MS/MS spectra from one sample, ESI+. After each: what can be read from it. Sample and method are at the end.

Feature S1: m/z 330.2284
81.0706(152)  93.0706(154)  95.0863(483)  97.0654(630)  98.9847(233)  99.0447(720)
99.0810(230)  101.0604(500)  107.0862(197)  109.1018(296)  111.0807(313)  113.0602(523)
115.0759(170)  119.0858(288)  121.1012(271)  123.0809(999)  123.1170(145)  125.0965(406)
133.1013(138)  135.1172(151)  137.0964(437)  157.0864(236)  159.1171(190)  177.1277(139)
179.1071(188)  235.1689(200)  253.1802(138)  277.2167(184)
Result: Likely formula C17H28O5 ([M+NH4]+, ion C17H32NO5+). (p = 0.93). Retention 883 s.
Annotated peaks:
- 81.0706 C6H9+
- 93.0706 C7H9+
- 95.0863 C7H11+
- 97.0654 C6H9O+
- 99.0447 C5H7O2+
- 99.0810 C6H11O+
- 101.0604 C5H9O2+
- 107.0862 C8H11+
- 109.1018 C8H13+
- 111.0807 C7H11O+
- 113.0602 C6H9O2+
- 115.0759 C6H11O2+
- 119.0858 C9H11+
- 121.1012 C9H13+
- 123.1170 C9H15+
- 125.0965 C8H13O+
- 133.1013 C10H13+
- 135.1172 C10H15+
- 137.0964 C9H13O+
- 157.0864 C8H13O3+
- 159.1171 C12H15+
- 177.1277 C12H17O+
- 179.1071 C11H15O2+
- 253.1802 C15H25O3+ (C2H7NO2 lost)

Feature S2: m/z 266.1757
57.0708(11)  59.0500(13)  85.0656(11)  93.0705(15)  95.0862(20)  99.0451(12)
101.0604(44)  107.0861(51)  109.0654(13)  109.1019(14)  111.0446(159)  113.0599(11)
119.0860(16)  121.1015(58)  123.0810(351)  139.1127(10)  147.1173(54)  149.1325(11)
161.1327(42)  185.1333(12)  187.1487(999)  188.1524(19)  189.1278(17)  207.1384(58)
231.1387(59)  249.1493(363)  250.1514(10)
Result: Tentative composition C15H24NO3+. This ion alone may not settle the call. (p = 0.67). Retention 883 s.
Annotated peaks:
- 101.0604 C5H9O2+
- 107.0861 C8H11+
- 111.0446 C6H7O2+
- 121.1015 C9H13+
- 147.1173 C11H15+
- 161.1327 C12H17+
- 187.1487 C14H19+ (CH5NO3 lost)
- 207.1384 C13H19O2+ (C2H5NO lost)
- 231.1387 C15H19O2+ (H2O + NH3 lost)
- 249.1493 C15H21O3+ (NH3 lost)

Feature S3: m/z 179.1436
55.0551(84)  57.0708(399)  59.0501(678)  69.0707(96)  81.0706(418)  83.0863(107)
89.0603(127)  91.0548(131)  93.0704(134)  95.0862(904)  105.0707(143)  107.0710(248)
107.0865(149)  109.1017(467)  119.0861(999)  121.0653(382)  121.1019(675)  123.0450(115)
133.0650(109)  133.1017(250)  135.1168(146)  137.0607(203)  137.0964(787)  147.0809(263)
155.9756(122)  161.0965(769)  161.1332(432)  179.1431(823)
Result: The ion is C12H19O+. (p = 1.00). Retention 886 s.
Annotated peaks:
- 55.0551 C4H7+
- 57.0708 C4H9+
- 59.0501 C3H7O+
- 69.0707 C5H9+
- 81.0706 C6H9+ (C6H10O lost)
- 83.0863 C6H11+ (C6H8O lost)
- 91.0548 C7H7+ (C5H12O lost)
- 93.0704 C7H9+ (C5H10O lost)
- 95.0862 C7H11+ (C5H8O lost)
- 105.0707 C8H9+ (C4H10O lost)
- 107.0865 C8H11+ (C4H8O lost)
- 109.1017 C8H13+ (C4H6O lost)
- 119.0861 C9H11+ (C3H8O lost)
- 121.0653 C8H9O+ (C4H10 lost)
- 121.1019 C9H13+ (C3H6O lost)
- 133.1017 C10H13+ (C2H6O lost)
- 135.1168 C10H15+ (C2H4O lost)
- 137.0964 C9H13O+ (C3H6 lost)
- 161.1332 C12H17+ (H2O lost)
- 179.1431 precursor

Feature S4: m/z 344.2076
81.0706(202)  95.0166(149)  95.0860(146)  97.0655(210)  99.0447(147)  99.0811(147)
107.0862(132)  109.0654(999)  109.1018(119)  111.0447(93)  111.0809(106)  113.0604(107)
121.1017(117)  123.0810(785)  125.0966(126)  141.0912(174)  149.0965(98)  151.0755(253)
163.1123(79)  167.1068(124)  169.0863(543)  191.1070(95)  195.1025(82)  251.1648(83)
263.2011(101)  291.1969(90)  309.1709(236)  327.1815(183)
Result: Likely formula C17H26O6 ([M+NH4]+, ion C17H30NO6+). (p = 0.87). Retention 888 s.
Annotated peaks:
- 81.0706 C6H9+
- 95.0860 C7H11+
- 97.0655 C6H9O+
- 99.0447 C5H7O2+
- 99.0811 C6H11O+
- 107.0862 C8H11+
- 109.0654 C7H9O+
- 109.1018 C8H13+
- 111.0447 C6H7O2+
- 111.0809 C7H11O+
- 113.0604 C6H9O2+
- 121.1017 C9H13+
- 125.0966 C8H13O+
- 141.0912 C8H13O2+
- 149.0965 C10H13O+
- 151.0755 C9H11O2+
- 163.1123 C11H15O+
- 167.1068 C10H15O2+
- 169.0863 C9H13O3+
- 195.1025 C11H15O3+
- 251.1648 C15H23O3+ (C2H7NO3 lost)
- 309.1709 C17H25O5+ (H2O + NH3 lost)
- 327.1815 C17H27O6+ (NH3 lost)

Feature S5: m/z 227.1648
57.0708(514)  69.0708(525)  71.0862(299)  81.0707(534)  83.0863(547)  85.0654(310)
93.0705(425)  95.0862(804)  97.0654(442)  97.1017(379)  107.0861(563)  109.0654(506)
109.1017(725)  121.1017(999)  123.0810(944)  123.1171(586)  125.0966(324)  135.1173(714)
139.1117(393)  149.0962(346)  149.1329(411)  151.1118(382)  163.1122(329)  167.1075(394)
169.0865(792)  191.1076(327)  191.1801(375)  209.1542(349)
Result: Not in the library, but it fragments like 5-Dodecanolide (CCCCCCCC1CCCC(=O)O1) offset by +27.9949 = +CO. Ion C13H23O3+, neutral C13H22O3. The link is tentative. Retention 889 s.
Annotated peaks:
- 57.0708 C4H9+
- 69.0708 C5H9+
- 71.0862 C5H11+
- 81.0707 C6H9+
- 83.0863 C6H11+
- 85.0654 C5H9O+
- 93.0705 C7H9+
- 95.0862 C7H11+
- 97.0654 C6H9O+
- 97.1017 C7H13+
- 107.0861 C8H11+
- 109.0654 C7H9O+
- 109.1017 C8H13+
- 121.1017 C9H13+
- 123.1171 C9H15+
- 125.0966 C8H13O+
- 135.1173 C10H15+ (C3H8O3 lost)
- 139.1117 C9H15O+ (C4H8O2 lost)
- 149.0962 C10H13O+ (C3H10O2 lost)
- 151.1118 C10H15O+ (C3H8O2 lost)
- 163.1122 C11H15O+ (C2H8O2 lost)
- 167.1075 C10H15O2+ (C3H8O lost)
- 169.0865 C9H13O3+ (C4H10 lost)
- 209.1542 C13H21O2+ (H2O lost)

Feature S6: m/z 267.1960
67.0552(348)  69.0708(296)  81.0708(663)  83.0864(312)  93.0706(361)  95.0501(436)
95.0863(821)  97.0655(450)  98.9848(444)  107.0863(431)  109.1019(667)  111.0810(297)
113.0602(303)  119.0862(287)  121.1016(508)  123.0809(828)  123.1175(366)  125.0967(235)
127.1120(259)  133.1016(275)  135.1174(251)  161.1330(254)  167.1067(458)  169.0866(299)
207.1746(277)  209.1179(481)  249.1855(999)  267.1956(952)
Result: The ion is C16H27O3+. (p = 0.97). Retention 890 s.
Annotated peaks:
- 67.0552 C5H7+
- 69.0708 C5H9+
- 81.0708 C6H9+
- 83.0864 C6H11+
- 93.0706 C7H9+
- 95.0501 C6H7O+
- 95.0863 C7H11+
- 97.0655 C6H9O+
- 107.0863 C8H11+
- 109.1019 C8H13+
- 111.0810 C7H11O+
- 113.0602 C6H9O2+
- 119.0862 C9H11+
- 121.1016 C9H13+
- 123.1175 C9H15+
- 125.0967 C8H13O+
- 127.1120 C8H15O+
- 133.1016 C10H13+
- 135.1174 C10H15+
- 161.1330 C12H17+
- 169.0866 C9H13O3+ (C7H14 lost)
- 207.1746 C14H23O+ (C2H4O2 lost)
- 209.1179 C12H17O3+ (C4H10 lost)
- 249.1855 C16H25O2+ (H2O lost)
- 267.1956 precursor

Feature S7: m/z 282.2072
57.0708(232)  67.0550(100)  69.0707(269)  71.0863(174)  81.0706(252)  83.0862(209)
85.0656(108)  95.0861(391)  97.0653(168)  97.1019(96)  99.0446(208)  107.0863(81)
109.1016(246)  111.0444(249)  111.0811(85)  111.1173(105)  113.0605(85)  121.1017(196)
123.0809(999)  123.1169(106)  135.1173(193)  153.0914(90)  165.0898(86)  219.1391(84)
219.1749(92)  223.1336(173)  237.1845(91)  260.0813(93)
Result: Tentative composition C16H28NO3+. (p = 0.84). Retention 891 s.
Annotated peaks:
- 57.0708 C4H9+
- 67.0550 C5H7+
- 69.0707 C5H9+
- 71.0863 C5H11+
- 81.0706 C6H9+
- 83.0862 C6H11+
- 85.0656 C5H9O+
- 95.0861 C7H11+
- 97.0653 C6H9O+
- 97.1019 C7H13+
- 99.0446 C5H7O2+
- 107.0863 C8H11+
- 109.1016 C8H13+
- 111.0444 C6H7O2+
- 111.0811 C7H11O+
- 111.1173 C8H15+
- 113.0605 C6H9O2+
- 121.1017 C9H13+
- 123.1169 C9H15+
- 135.1173 C10H15+
- 153.0914 C9H13O2+
- 219.1391 C14H19O2+ (C2H9NO lost)
- 219.1749 C15H23O+ (CH5NO2 lost)
- 223.1336 C13H19O3+ (C3H9N lost)

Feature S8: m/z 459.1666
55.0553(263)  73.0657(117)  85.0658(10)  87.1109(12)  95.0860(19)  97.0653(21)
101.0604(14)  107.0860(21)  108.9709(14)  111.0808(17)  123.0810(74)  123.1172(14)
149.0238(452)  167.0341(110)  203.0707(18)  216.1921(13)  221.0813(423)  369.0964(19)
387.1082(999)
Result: Likely formula C24H26O9 ([M+H]+, ion C24H27O9+). (p = 0.74). Retention 892 s.
Annotated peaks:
- 55.0553 C4H7+
- 73.0657 C4H9O+
- 149.0238 C8H5O3+
- 167.0341 C8H7O4+
- 221.0813 C12H13O4+
- 387.1082 C20H19O8+ (C4H8O lost)
Chance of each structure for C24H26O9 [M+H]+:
- O=C(O)c1ccc(C(=O)OCCCCOC(=O)c2ccc(C(=O)OCCCCO)cc2)cc1, p=40%
- CC(C)(CO)OC(=O)c1ccc(C(=O)OCC(C)(C)OC(=O)c2ccc(C(=O)O)cc2)cc1, p=5%
- other, p=55%

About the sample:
Source given for the study: C57BL/6
Mass spectrometer: Q-Exactive
Study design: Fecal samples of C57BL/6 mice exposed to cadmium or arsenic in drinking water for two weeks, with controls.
Sample metadata: method: nanoLC Q-Exactive positive DDA
Study: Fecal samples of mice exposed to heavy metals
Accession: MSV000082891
